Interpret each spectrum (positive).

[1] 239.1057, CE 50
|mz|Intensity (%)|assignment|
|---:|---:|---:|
|239.1059|100|precursor|
|131.1178|21|C6H15N2O+ loss of C2H4O3S|
|88.0756|12|C4H10NO+ loss of C4H9NO3S|
|70.0651|10|C4H8N+ loss of C4H11NO4S|
|152.0375|8|C4H10NO3S+ loss of C4H9NO|
|112.0994|5||
|84.0806|4|C5H10N+ loss of C3H9NO4S|
|128.0944|4||
|99.0915|3|C5H11N2+ loss of C3H8O4S|
|192.0558|3||
|143.1178|3|C7H15N2O+ loss of CH4O3S|
|97.0757|2|C5H9N2+ loss of C3H10O4S|
|100.0756|2|C5H10NO+ loss of C3H9NO3S|
|164.0373|1|C5H10NO3S+ loss of C3H9NO|
|221.0952|1|C8H17N2O3S+ loss of H2O|
|237.0907|1||
|195.0798|1|C6H15N2O3S+ loss of C2H4O|
|56.0494|1||
|113.1075|1||
|120.0113|1||
Result: C8H18N2O4S, seen as [M+H]+. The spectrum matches 4-(2-Hydroxyethyl)-1-piperazineethanesulfonic acid, O=S(=O)([O-])CCN1CC[NH+](CCO)CC1 (MSI level 2). (Organoheterocyclic compounds / Diazinanes). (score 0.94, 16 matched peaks). Retention time: 9.8 min.

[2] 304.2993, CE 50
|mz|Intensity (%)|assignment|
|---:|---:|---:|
|91.0542|100|C7H7+|
|304.2997|69|precursor|
|58.0650|36|C3H8N+|
|212.2369|22|C14H30N+ loss of C7H8|
Result: [M]+ of C21H38N: Benzododecinium, CCCCCCCCCCCC[N+](C)(C)Cc1ccccc1, or an isomer much like it. Class: Benzene and substituted derivatives. (p = 0.97). Retention time: 9.8 min.
Candidates for C21H38N [M]+, with the chance of each: Benzododecinium, CCCCCCCCCCCC[N+](C)(C)Cc1ccccc1: 0.97; other: 0.03

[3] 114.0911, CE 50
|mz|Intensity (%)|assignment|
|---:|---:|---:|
|44.0494|100|C2H6N+ loss of C4H6O|
|114.0912|17|precursor|
|72.0806|12|C4H10N+ loss of C2H2O|
|86.0712|7||
|86.0599|6|C4H8NO+ loss of C2H4|
|58.0651|4||
Result: Ion formula C6H12NO+; adduct and structure open. (p = 0.97). Retention time: 9.8 min.

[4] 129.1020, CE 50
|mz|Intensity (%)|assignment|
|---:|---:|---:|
|129.1022|100|precursor|
|112.0997|58||
|112.1122|13||
|84.0811|9|C5H10N+ loss of CH3NO|
|83.0603|7|C4H7N2+ loss of C2H6O|
|45.9463|4||
|49.9654|4||
Result: Ion formula C6H13N2O+; adduct and structure open. (p = 1.00). Retention time: 9.8 min.
Candidates for C6H12N2O [M+H]+, with the chance of each: 1-oxido-4-aza-1-azoniabicyclo[2.2.2]octane, [O-][N+]12CCN(CC1)CC2: 0.22; 6-hydroxy-1,6-diazabicyclo[3.2.1]octane, ON1CN2CCCC1C2: 0.04; other: 0.74

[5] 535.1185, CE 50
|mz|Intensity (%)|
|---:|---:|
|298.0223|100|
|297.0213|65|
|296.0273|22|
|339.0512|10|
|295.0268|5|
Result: Unassigned. Retention time: 9.7 min.

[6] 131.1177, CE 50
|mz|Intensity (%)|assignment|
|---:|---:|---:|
|131.1179|100|precursor|
|88.0756|24|C4H10NO+ loss of C2H5N|
|70.0651|11|C4H8N+ loss of C2H7NO|
|56.0010|6||
Result: Ion formula C6H15N2O+; adduct and structure open. Possibly formed in the source. (p = 1.00). Retention time: 9.8 min.

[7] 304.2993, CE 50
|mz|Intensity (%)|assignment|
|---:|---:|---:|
|91.0542|100|C7H7+|
|304.2997|57|precursor|
|58.0650|30|C3H8N+|
|212.2378|22|C14H30N+ loss of C7H8|
Result: [M]+ of C21H38N: Benzododecinium, CCCCCCCCCCCC[N+](C)(C)Cc1ccccc1, or an isomer much like it. Class: Benzene and substituted derivatives. (p = 0.97). Retention time: 9.8 min.
Candidates for C21H38N [M]+, with the chance of each: Benzododecinium, CCCCCCCCCCCC[N+](C)(C)Cc1ccccc1: 0.97; other: 0.03

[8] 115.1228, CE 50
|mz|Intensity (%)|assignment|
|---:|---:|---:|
|72.0808|100|C4H10N+ loss of C2H5N|
|55.0542|20|C4H7+ loss of C2H8N2|
|70.0651|8|C4H8N+ loss of C2H7N|
|44.0496|7|C2H6N+ loss of C4H9N|
|98.0967|6|C6H12N+ loss of NH3|
|115.1233|5|precursor|
|46.9085|4||
|94.8834|4||
|87.0915|4||
Result: Ion C6H15N2+, likely [M+H]+ of C6H14N2; structure open. (p = 0.74). Retention time: 9.8 min.
Candidates for C6H14N2 [M+H]+, with the chance of each: 2,4,5-trimethylimidazolidine, CC1NC(C)C(C)N1: 0.05; 2-methyl-1,3-diazepane, CC1NCCCCN1: 0.04; N'-ethenylbutane-1,4-diamine, C=CNCCCCN: 0.04; 2-(aziridin-1-yl)-2-methylpropan-1-amine, CC(C)(CN)N1CC1: 0.03; other: 0.84

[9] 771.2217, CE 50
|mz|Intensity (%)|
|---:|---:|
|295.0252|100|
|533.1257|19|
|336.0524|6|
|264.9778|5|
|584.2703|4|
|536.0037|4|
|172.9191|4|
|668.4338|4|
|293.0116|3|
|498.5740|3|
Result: Unassigned. Retention time: 9.8 min.

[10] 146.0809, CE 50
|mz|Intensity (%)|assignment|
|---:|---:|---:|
|72.0807|100|C4H10N+ loss of C2H2O3|
|112.1119|21||
|129.1387|9||
|84.0808|7|C5H10N+ loss of CH2O3|
|58.0651|7|C3H8N+ loss of C3H4O3|
|75.0917|5||
Result: Ion C6H12NO3+, likely [M+H]+ of C6H11NO3; structure open. Class: Carboxylic acids and derivatives. (p = 0.97). Retention time: 9.8 min.

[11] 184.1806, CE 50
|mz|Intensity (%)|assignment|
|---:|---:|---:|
|72.0809|100|C4H10N+ loss of C6H12N2|
|113.1075|71|C6H13N2+ loss of C4H9N|
|70.0653|29|C4H8N+ loss of C6H14N2|
|96.0803|25|C6H10N+ loss of C4H12N2|
|184.1822|25|precursor|
|98.0963|25|C6H12N+ loss of C4H10N2|
|86.0967|25|C5H12N+ loss of C5H10N2|
|125.9065|25||
Result: Ion C10H22N3+, likely [M+H]+ of C10H21N3; structure open. (p = 0.89). Retention time: 9.8 min.
Candidates for C10H21N3 [M+H]+, with the chance of each: N'-(3,4,5,6-tetrahydro-2H-azepin-7-yl)butane-1,4-diamine, NCCCCNC1=NCCCCC1: 0.18; other: 0.82

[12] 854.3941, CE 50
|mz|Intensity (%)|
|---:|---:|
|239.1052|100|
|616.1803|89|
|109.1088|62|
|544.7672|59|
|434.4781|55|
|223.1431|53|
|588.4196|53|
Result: No confident match or formula. Retention time: 9.8 min.

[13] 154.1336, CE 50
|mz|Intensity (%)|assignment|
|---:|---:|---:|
|95.0603|100|C5H7N2+ loss of C3H9N|
|154.1339|63|precursor|
|60.0807|20|C3H10N+ loss of C5H6N2|
Result: Ion formula C8H16N3+; adduct and structure open. Possibly formed in the source. (p = 1.00). Retention time: 9.8 min.

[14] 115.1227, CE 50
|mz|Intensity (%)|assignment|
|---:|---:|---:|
|72.0807|100|C4H10N+ loss of C2H5N|
|55.0542|27|C4H7+ loss of C2H8N2|
|115.1230|8|precursor|
|70.0652|7|C4H8N+ loss of C2H7N|
|98.0964|5|C6H12N+ loss of NH3|
|44.0496|5|C2H6N+ loss of C4H9N|
|87.0917|4||
Result: Ion C6H15N2+, likely [M+H]+ of C6H14N2; structure open. (p = 0.74). Retention time: 9.9 min.
Candidates for C6H14N2 [M+H]+, with the chance of each: 2,4,5-trimethylimidazolidine, CC1NC(C)C(C)N1: 0.05; 2-methyl-1,3-diazepane, CC1NCCCCN1: 0.04; N'-ethenylbutane-1,4-diamine, C=CNCCCCN: 0.04; 2-(aziridin-1-yl)-2-methylpropan-1-amine, CC(C)(CN)N1CC1: 0.03; other: 0.84

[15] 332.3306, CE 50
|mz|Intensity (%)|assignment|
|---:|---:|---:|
|91.0541|100|C7H7+|
|332.3308|81|precursor|
|58.0650|43|C3H8N+|
|240.2685|26|C16H34N+ loss of C7H8|
Result: Ion formula C23H42N+; adduct and structure open. Class: Benzene and substituted derivatives. (p = 1.00). Retention time: 9.8 min.

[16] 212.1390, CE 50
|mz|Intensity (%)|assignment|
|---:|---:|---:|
|153.0659|100|C7H9N2O2+ loss of C3H9N|
|111.0556|75|C5H7N2O+ loss of C5H11NO|
|60.0808|39|C3H10N+ loss of C7H8N2O2|
|58.0650|39|C3H8N+ loss of C7H10N2O2|
|125.0711|32|C6H9N2O+ loss of C4H9NO|
Result: Ion formula C10H18N3O2+; adduct and structure open. (p = 0.98). Retention time: 9.8 min.

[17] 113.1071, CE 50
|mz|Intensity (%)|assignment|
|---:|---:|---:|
|113.1073|100|precursor|
|70.0651|26|C4H8N+ loss of C2H5N|
|96.0807|25|C6H10N+ loss of NH3|
|44.0495|7|C2H6N+ loss of C4H7N|
|42.0338|4|C2H4N+ loss of C4H9N|
|53.0385|2|C4H5+ loss of C2H8N2|
|56.0494|2|C3H6N+ loss of C3H7N|
|49.9662|2||
|62.9171|2||
Result: Ion formula C6H13N2+; adduct and structure open. (p = 1.00). Retention time: 9.8 min.

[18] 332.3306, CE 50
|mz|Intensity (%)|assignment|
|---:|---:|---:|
|91.0541|100|C7H7+|
|332.3309|82|precursor|
|58.0650|38|C3H8N+|
|240.2684|24|C16H34N+ loss of C7H8|
Result: Ion formula C23H42N+; adduct and structure open. Class: Benzene and substituted derivatives. (p = 1.00). Retention time: 9.8 min.

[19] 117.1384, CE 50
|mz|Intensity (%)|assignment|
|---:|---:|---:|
|100.1120|100|C6H14N+ loss of NH3|
|72.0809|63|C4H10N+ loss of C2H7N|
|58.0652|62|C3H8N+ loss of C3H9N|
|55.0542|35|C4H7+ loss of C2H10N2|
|113.9602|20||
|71.0682|19||
|111.9321|17||
Result: Ion C6H17N2+, likely [M+H]+ of C6H16N2; structure open. Class: Organonitrogen compounds. (p = 0.98). Retention time: 9.9 min.
Candidates for C6H16N2 [M+H]+, with the chance of each: N',N',2-trimethylpropane-1,3-diamine, CC(CN)CN(C)C: 0.11; N',N'-dimethylbutane-1,4-diamine, CN(C)CCCCN: 0.09; other: 0.80

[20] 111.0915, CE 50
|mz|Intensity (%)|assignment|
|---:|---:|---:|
|111.0916|100|precursor|
|70.0650|19|C4H8N+ loss of C2H3N|
|43.0541|1|C3H7+ loss of C3H4N2|
|53.0542|1||
|49.9773|1||
Result: Ion formula C6H11N2+; adduct and structure open. (p = 0.99). Retention time: 9.8 min.

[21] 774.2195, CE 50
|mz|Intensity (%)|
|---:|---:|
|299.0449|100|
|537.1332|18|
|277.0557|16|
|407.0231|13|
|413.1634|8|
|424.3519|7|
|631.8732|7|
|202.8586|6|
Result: No confident match or formula. Retention time: 9.8 min.

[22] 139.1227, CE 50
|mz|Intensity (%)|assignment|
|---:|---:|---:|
|139.1229|100|precursor|
|111.0915|12|C6H11N2+ loss of C2H4|
|92.1103|10||
|98.0962|10|C6H12N+ loss of C2H3N|
|70.0649|7|C4H8N+ loss of C4H7N|
|97.0761|5|C5H9N2+ loss of C3H6|
|42.0337|4|C2H4N+ loss of C6H11N|
|121.0396|3||
|105.9699|2||
|48.0361|2||
Result: Ion formula C8H15N2+; adduct and structure open. (p = 1.00). Retention time: 9.8 min.

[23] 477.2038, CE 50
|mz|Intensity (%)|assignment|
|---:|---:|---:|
|239.1059|100||
|131.1178|12|C6H15N2O+|
|88.0756|6|C4H10NO+|
|152.0375|4|C4H10NO3S+|
|70.0651|3||
Result: Ion formula C16H37N4O8S2+; adduct and structure open. Class: Diazinanes. (p = 0.99). Retention time: 9.8 min.

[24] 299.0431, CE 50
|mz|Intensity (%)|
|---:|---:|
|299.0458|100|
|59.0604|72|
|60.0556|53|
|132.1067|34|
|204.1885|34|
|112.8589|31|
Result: Not annotated. Retention time: 9.8 min.

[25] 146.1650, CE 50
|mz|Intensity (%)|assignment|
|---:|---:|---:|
|72.0808|100|C4H10N+ loss of C3H10N2|
|112.1121|20||
|146.1651|9|precursor|
|58.0649|9|C3H8N+ loss of C4H12N2|
|84.0808|8||
|129.1386|7|C7H17N2+ loss of NH3|
|75.0915|5|C3H11N2+ loss of C4H9N|
Result: Putatively spermidine (C7H19N3, [M+H]+): NCCCCNCCCN. Class: Organic nitrogen compounds > Organonitrogen compounds. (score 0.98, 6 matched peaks). Retention time: 9.8 min.

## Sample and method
Sample origin: Homo sapiens (uninfected)
Acquired on: Thermo Orbitrap Exploris 240
Material: red blood cells
Treatment: vehicle (DMSO)
Health: uninfected
Time: 12 h
Sample: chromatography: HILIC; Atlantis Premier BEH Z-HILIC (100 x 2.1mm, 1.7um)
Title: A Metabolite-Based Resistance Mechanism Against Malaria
